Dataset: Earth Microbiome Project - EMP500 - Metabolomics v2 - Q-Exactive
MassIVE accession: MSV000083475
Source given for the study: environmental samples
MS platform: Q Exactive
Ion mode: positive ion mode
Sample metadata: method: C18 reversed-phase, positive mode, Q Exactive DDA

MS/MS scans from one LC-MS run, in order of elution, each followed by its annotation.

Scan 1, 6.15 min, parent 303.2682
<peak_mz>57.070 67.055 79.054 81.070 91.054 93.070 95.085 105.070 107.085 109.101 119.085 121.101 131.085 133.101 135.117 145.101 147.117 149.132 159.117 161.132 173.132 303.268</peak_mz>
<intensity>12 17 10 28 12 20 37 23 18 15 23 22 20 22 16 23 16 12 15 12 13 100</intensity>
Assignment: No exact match. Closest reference: FA 20:3 ([M+H-H2O]+ 289.2526), shifted by +14.0157 (+CH2). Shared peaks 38, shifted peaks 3. That gives C21H35O+. Suggests one more CH2 (methylated form or homolog).
Fragment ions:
m/z 57.070 C4H9+
m/z 67.055 C5H7+
m/z 79.054 C6H7+
m/z 81.070 C6H9+
m/z 91.054 C7H7+
m/z 93.070 C7H9+
m/z 95.085 C7H11+
m/z 105.070 C8H9+
m/z 107.085 C8H11+
m/z 109.101 C8H13+
m/z 119.085 C9H11+
m/z 131.085 C10H11+
m/z 133.101 C10H13+
m/z 135.117 C10H15+
m/z 145.101 C11H13+
m/z 147.117 C11H15+
m/z 149.132 C11H17+
m/z 159.117 C12H15+
m/z 161.132 C12H17+
m/z 173.132 C13H17+
m/z 303.268 C21H35O+ (precursor)

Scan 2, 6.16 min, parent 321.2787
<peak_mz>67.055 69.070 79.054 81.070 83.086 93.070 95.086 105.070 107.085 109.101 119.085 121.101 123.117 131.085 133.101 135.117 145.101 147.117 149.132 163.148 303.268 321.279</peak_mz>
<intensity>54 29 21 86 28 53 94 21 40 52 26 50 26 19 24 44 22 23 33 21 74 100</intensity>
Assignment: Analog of rosiptor (C=C1CCC2C(CN)C(C3(C)CCC(O)CC3CO)CCC12C); mass difference -0.9952, +CH -N. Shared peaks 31, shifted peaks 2. Likely C21H36O2, observed as [M+H]+. The scaffold is a hypothesis.
Fragment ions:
m/z 67.055 C5H7+
m/z 69.070 C5H9+
m/z 79.054 C6H7+
m/z 81.070 C6H9+
m/z 83.086 C6H11+
m/z 93.070 C7H9+
m/z 95.086 C7H11+
m/z 105.070 C8H9+
m/z 107.085 C8H11+
m/z 109.101 C8H13+
m/z 119.085 C9H11+
m/z 123.117 C9H15+
m/z 131.085 C10H11+
m/z 133.101 C10H13+
m/z 135.117 C10H15+
m/z 145.101 C11H13+
m/z 147.117 C11H15+
m/z 149.132 C11H17+
m/z 163.148 C12H19+
m/z 303.268 C21H35O+ (H2O lost)
m/z 321.279 C21H37O2+ (precursor)

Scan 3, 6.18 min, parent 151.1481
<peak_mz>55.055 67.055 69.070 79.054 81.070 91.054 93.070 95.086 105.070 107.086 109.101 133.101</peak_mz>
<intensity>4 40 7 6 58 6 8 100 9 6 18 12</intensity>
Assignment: The ion is C11H19+. (p = 1.00).
Fragment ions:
m/z 55.055 C4H7+ (C7H12 lost)
m/z 67.055 C5H7+ (C6H12 lost)
m/z 69.070 C5H9+ (C6H10 lost)
m/z 79.054 C6H7+ (C5H12 lost)
m/z 81.070 C6H9+ (C5H10 lost)
m/z 93.070 C7H9+ (C4H10 lost)
m/z 95.086 C7H11+ (C4H8 lost)
m/z 107.086 C8H11+ (C3H8 lost)
m/z 109.101 C8H13+ (C3H6 lost)

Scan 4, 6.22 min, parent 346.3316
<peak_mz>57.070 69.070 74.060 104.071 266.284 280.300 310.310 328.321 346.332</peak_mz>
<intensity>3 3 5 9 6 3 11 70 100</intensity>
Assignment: Ion C20H44NO3+, likely [M+H]+ of C20H43NO3; structure open. (p = 0.99).
Fragment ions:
m/z 57.070 C4H9+
m/z 69.070 C5H9+
m/z 74.060 C3H8NO+
m/z 104.071 C4H10NO2+
m/z 266.284 C18H36N+ (C2H8O3 lost)
m/z 280.300 C19H38N+ (CH6O3 lost)
m/z 310.310 C20H40NO+ (2 H2O lost)
m/z 328.321 C20H42NO2+ (H2O lost)
m/z 346.332 C20H44NO3+ (precursor)

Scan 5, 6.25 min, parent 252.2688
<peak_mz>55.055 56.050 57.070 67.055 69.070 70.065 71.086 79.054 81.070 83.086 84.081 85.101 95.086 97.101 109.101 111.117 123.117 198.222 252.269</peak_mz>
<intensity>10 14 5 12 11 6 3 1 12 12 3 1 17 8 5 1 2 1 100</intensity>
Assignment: The ion is C17H34N+. (p = 0.99).
Fragment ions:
m/z 55.055 C4H7+
m/z 56.050 C3H6N+
m/z 57.070 C4H9+
m/z 67.055 C5H7+
m/z 69.070 C5H9+
m/z 70.065 C4H8N+
m/z 71.086 C5H11+
m/z 79.054 C6H7+
m/z 81.070 C6H9+
m/z 83.086 C6H11+
m/z 84.081 C5H10N+
m/z 85.101 C6H13+
m/z 95.086 C7H11+
m/z 97.101 C7H13+
m/z 109.101 C8H13+
m/z 111.117 C8H15+
m/z 123.117 C9H15+
m/z 198.222 C13H28N+ (C4H6 lost)
m/z 252.269 C17H34N+ (precursor)

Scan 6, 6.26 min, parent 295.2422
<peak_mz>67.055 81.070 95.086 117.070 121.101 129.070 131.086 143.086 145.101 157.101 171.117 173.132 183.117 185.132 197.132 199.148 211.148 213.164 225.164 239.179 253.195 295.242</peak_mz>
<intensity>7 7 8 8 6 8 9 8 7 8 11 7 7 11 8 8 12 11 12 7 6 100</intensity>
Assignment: The ion is C22H31+. (p = 0.92).
Fragment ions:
m/z 67.055 C5H7+
m/z 81.070 C6H9+
m/z 95.086 C7H11+
m/z 117.070 C9H9+
m/z 129.070 C10H9+
m/z 131.086 C10H11+
m/z 143.086 C11H11+
m/z 145.101 C11H13+
m/z 157.101 C12H13+
m/z 171.117 C13H15+
m/z 173.132 C13H17+
m/z 183.117 C14H15+
m/z 185.132 C14H17+
m/z 197.132 C15H17+ (C7H14 lost)
m/z 199.148 C15H19+ (C7H12 lost)
m/z 211.148 C16H19+ (C6H12 lost)
m/z 213.164 C16H21+ (C6H10 lost)
m/z 225.164 C17H21+ (C5H10 lost)
m/z 239.179 C18H23+ (C4H8 lost)
m/z 253.195 C19H25+ (C3H6 lost)
m/z 295.242 C22H31+ (precursor)

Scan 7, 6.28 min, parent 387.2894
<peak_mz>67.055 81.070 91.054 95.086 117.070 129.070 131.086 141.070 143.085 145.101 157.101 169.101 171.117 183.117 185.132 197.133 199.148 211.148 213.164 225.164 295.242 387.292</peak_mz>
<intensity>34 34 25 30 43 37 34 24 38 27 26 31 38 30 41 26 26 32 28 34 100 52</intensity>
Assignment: The ion is C25H39O3+. Likely class: Glycerolipids. (p = 1.00).
Fragment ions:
m/z 67.055 C5H7+
m/z 81.070 C6H9+
m/z 91.054 C7H7+
m/z 95.086 C7H11+
m/z 117.070 C9H9+
m/z 129.070 C10H9+
m/z 131.086 C10H11+
m/z 141.070 C11H9+
m/z 143.085 C11H11+
m/z 145.101 C11H13+
m/z 157.101 C12H13+
m/z 169.101 C13H13+
m/z 171.117 C13H15+
m/z 183.117 C14H15+
m/z 185.132 C14H17+
m/z 197.133 C15H17+
m/z 199.148 C15H19+
m/z 211.148 C16H19+
m/z 213.164 C16H21+
m/z 225.164 C17H21+
m/z 295.242 C22H31+ (C3H8O3 lost)
m/z 387.292 C25H39O3+ (precursor)

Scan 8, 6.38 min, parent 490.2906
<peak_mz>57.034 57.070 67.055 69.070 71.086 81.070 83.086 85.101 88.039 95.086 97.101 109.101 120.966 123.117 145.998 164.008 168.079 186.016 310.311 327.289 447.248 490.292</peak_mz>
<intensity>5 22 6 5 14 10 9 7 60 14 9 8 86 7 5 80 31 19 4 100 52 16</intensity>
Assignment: Ion C22H46NNaO7P+, likely [M+Na]+ of C22H46NO7P; structure open. Likely class: Glycerophospholipids. (p = 0.95).
Fragment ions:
m/z 57.034 C3H5O+
m/z 57.070 C4H9+
m/z 67.055 C5H7+
m/z 69.070 C5H9+
m/z 71.086 C5H11+
m/z 81.070 C6H9+
m/z 83.086 C6H11+
m/z 85.101 C6H13+
m/z 88.039 C3H6NO2+
m/z 95.086 C7H11+
m/z 97.101 C7H13+
m/z 109.101 C8H13+
m/z 123.117 C9H15+
m/z 145.998 C2H6NNaO3P+
m/z 164.008 C2H8NNaO4P+
m/z 310.311 C20H40NO+
m/z 327.289 C20H39O3+
m/z 447.248 C20H41NaO7P+ (C2H5N lost)
m/z 490.292 C22H46NNaO7P+ (precursor)

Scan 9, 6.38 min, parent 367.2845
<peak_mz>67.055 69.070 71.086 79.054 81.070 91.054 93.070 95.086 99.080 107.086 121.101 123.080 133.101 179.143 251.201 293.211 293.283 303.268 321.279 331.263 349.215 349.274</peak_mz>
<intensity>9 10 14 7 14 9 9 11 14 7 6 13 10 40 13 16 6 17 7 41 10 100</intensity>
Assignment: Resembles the [M+H]+ spectrum of FA 18:2;O (m/z 297.2424); the precursor differs by +C4H6O. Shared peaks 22, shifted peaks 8. Ion C22H39O4+, neutral C22H38O4. The link is tentative.
Fragment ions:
m/z 79.054 C6H7+
m/z 81.070 C6H9+
m/z 93.070 C7H9+
m/z 95.086 C7H11+
m/z 99.080 C6H11O+
m/z 107.086 C8H11+
m/z 133.101 C10H13+
m/z 179.143 C12H19O+
m/z 251.201 C16H27O2+
m/z 293.211 C18H29O3+ (C4H10O lost)
m/z 303.268 C21H35O+ (CH2O2 + H2O lost)
m/z 321.279 C21H37O2+ (CH2O2 lost)
m/z 331.263 C22H35O2+ (2 H2O lost)
m/z 349.274 C22H37O3+ (H2O lost)

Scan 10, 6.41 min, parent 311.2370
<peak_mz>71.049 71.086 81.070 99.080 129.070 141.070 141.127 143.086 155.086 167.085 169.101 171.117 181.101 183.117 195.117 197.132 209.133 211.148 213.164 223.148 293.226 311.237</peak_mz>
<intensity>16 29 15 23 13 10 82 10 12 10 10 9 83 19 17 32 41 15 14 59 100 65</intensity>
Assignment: The ion is C22H31O+. (p = 0.98).
Fragment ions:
m/z 71.049 C4H7O+
m/z 71.086 C5H11+
m/z 81.070 C6H9+
m/z 99.080 C6H11O+
m/z 129.070 C10H9+
m/z 141.070 C11H9+
m/z 141.127 C9H17O+
m/z 143.086 C11H11+
m/z 155.086 C12H11+
m/z 167.085 C13H11+
m/z 169.101 C13H13+
m/z 171.117 C13H15+
m/z 181.101 C14H13+
m/z 183.117 C14H15+
m/z 195.117 C15H15+
m/z 197.132 C15H17+
m/z 209.133 C16H17+
m/z 211.148 C16H19+
m/z 213.164 C16H21+ (C6H10O lost)
m/z 223.148 C17H19+ (C5H12O lost)
m/z 293.226 C22H29+ (H2O lost)
m/z 311.237 C22H31O+ (precursor)

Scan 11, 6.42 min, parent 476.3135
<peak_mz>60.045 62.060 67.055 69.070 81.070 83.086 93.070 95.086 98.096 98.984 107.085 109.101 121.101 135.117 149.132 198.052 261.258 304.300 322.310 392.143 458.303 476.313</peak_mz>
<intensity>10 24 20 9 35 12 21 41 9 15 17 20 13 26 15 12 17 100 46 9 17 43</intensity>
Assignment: Ion C24H47NO6P+, likely [M+H]+ of C24H46NO6P; structure open. (p = 0.89).
Fragment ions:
m/z 60.045 C2H6NO+
m/z 62.060 C2H8NO+
m/z 67.055 C5H7+
m/z 69.070 C5H9+
m/z 81.070 C6H9+
m/z 83.086 C6H11+
m/z 93.070 C7H9+
m/z 95.086 C7H11+
m/z 98.096 C6H12N+
m/z 98.984 H4O4P+
m/z 107.085 C8H11+
m/z 109.101 C8H13+
m/z 135.117 C10H15+
m/z 149.132 C11H17+
m/z 198.052 C5H13NO5P+
m/z 261.258 C19H33+
m/z 304.300 C21H38N+
m/z 322.310 C21H40NO+
m/z 458.303 C24H45NO5P+ (H2O lost)
m/z 476.313 C24H47NO6P+ (precursor)

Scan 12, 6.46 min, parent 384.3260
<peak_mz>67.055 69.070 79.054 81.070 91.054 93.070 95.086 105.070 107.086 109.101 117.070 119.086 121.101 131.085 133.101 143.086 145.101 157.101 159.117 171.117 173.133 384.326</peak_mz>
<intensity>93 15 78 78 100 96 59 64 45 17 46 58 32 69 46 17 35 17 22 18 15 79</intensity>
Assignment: The ion is C26H42NO+. (p = 0.99).
Fragment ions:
m/z 67.055 C5H7+
m/z 69.070 C5H9+
m/z 79.054 C6H7+
m/z 81.070 C6H9+
m/z 91.054 C7H7+
m/z 93.070 C7H9+
m/z 95.086 C7H11+
m/z 105.070 C8H9+
m/z 107.086 C8H11+
m/z 109.101 C8H13+
m/z 117.070 C9H9+
m/z 119.086 C9H11+
m/z 131.085 C10H11+
m/z 133.101 C10H13+
m/z 143.086 C11H11+
m/z 145.101 C11H13+
m/z 157.101 C12H13+
m/z 159.117 C12H15+
m/z 171.117 C13H15+
m/z 173.133 C13H17+
m/z 384.326 C26H42NO+ (precursor)

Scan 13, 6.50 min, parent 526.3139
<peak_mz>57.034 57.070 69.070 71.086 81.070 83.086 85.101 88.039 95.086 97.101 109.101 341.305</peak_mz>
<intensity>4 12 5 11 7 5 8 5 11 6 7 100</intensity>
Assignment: The ion is C24H49NO9P+. Likely class: Glycerophospholipids. (p = 1.00).
Fragment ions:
m/z 57.034 C3H5O+
m/z 57.070 C4H9+
m/z 69.070 C5H9+
m/z 71.086 C5H11+
m/z 81.070 C6H9+
m/z 83.086 C6H11+
m/z 85.101 C6H13+
m/z 88.039 C3H6NO2+
m/z 95.086 C7H11+
m/z 97.101 C7H13+
m/z 109.101 C8H13+
m/z 341.305 C21H41O3+

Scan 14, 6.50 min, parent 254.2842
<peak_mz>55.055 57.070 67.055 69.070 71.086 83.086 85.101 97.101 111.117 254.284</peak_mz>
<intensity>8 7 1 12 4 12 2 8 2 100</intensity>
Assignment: [M+H]+, C17H35N, CCCCCCCCCCCC1CCCC(C)N1, 2-methyl-6-undecylpiperidine [level 2] Chain, branch and double-bond positions are not determined. Compound class: Alkaloids and derivatives.
Fragment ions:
m/z 55.055 C4H7+
m/z 57.070 C4H9+
m/z 69.070 C5H9+
m/z 71.086 C5H11+
m/z 83.086 C6H11+
m/z 85.101 C6H13+
m/z 97.101 C7H13+
m/z 111.117 C8H15+
m/z 254.284 C17H36N+ (precursor)

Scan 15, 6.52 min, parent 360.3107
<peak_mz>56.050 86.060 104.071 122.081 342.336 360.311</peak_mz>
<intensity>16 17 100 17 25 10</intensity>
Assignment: The ion is C20H42NO4+. (p = 1.00).
Fragment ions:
m/z 56.050 C3H6N+
m/z 86.060 C4H8NO+
m/z 104.071 C4H10NO2+
m/z 122.081 C4H12NO3+
m/z 360.311 C20H42NO4+ (precursor)

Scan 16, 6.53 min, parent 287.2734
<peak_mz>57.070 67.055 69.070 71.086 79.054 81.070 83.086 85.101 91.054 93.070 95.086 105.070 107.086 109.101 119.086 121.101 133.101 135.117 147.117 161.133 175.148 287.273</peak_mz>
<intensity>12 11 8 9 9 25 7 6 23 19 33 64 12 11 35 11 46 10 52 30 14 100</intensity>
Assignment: The ion is C21H35+. (p = 0.99).
Fragment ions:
m/z 57.070 C4H9+
m/z 67.055 C5H7+
m/z 69.070 C5H9+
m/z 71.086 C5H11+
m/z 79.054 C6H7+
m/z 81.070 C6H9+
m/z 83.086 C6H11+
m/z 85.101 C6H13+
m/z 91.054 C7H7+
m/z 93.070 C7H9+
m/z 95.086 C7H11+
m/z 105.070 C8H9+
m/z 107.086 C8H11+
m/z 109.101 C8H13+
m/z 119.086 C9H11+
m/z 133.101 C10H13+
m/z 135.117 C10H15+
m/z 147.117 C11H15+
m/z 161.133 C12H17+
m/z 175.148 C13H19+
m/z 287.273 C21H35+ (precursor)

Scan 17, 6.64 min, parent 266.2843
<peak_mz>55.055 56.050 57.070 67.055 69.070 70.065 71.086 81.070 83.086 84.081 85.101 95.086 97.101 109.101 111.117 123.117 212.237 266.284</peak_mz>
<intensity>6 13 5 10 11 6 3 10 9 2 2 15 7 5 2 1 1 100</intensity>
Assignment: The ion is C18H36N+. (p = 1.00).
Fragment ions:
m/z 55.055 C4H7+
m/z 56.050 C3H6N+
m/z 57.070 C4H9+
m/z 67.055 C5H7+
m/z 69.070 C5H9+
m/z 70.065 C4H8N+
m/z 71.086 C5H11+
m/z 81.070 C6H9+
m/z 83.086 C6H11+
m/z 84.081 C5H10N+
m/z 85.101 C6H13+
m/z 95.086 C7H11+
m/z 97.101 C7H13+
m/z 109.101 C8H13+
m/z 111.117 C8H15+
m/z 123.117 C9H15+
m/z 212.237 C14H30N+ (C4H6 lost)
m/z 266.284 C18H36N+ (precursor)

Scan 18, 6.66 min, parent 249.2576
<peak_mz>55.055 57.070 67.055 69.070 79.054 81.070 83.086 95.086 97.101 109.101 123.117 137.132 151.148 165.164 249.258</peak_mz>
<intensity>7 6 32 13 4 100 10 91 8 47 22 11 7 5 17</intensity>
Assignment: The ion is C18H33+. (p = 1.00).
Fragment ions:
m/z 55.055 C4H7+
m/z 57.070 C4H9+
m/z 67.055 C5H7+
m/z 69.070 C5H9+
m/z 79.054 C6H7+
m/z 81.070 C6H9+
m/z 83.086 C6H11+
m/z 95.086 C7H11+
m/z 97.101 C7H13+
m/z 109.101 C8H13+
m/z 123.117 C9H15+
m/z 137.132 C10H17+
m/z 151.148 C11H19+ (C7H14 lost)
m/z 165.164 C12H21+ (C6H12 lost)
m/z 249.258 C18H33+ (precursor)

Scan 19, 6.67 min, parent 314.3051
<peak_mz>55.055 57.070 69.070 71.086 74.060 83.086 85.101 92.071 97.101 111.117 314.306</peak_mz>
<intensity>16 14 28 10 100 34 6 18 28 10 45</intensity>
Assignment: The ion is C19H40NO2+. (p = 0.93).
Fragment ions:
m/z 55.055 C4H7+
m/z 57.070 C4H9+
m/z 69.070 C5H9+
m/z 71.086 C5H11+
m/z 74.060 C3H8NO+
m/z 83.086 C6H11+
m/z 85.101 C6H13+
m/z 92.071 C3H10NO2+
m/z 97.101 C7H13+
m/z 111.117 C8H15+
m/z 314.306 C19H40NO2+ (precursor)

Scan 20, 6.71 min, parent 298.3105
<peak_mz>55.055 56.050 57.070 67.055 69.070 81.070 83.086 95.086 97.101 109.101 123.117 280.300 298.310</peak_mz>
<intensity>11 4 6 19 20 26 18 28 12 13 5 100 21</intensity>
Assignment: The ion is C19H40NO+. (p = 1.00).
Fragment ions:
m/z 55.055 C4H7+
m/z 56.050 C3H6N+
m/z 57.070 C4H9+
m/z 67.055 C5H7+
m/z 69.070 C5H9+
m/z 81.070 C6H9+
m/z 83.086 C6H11+
m/z 95.086 C7H11+
m/z 97.101 C7H13+
m/z 109.101 C8H13+
m/z 123.117 C9H15+
m/z 280.300 C19H38N+ (H2O lost)
m/z 298.310 C19H40NO+ (precursor)
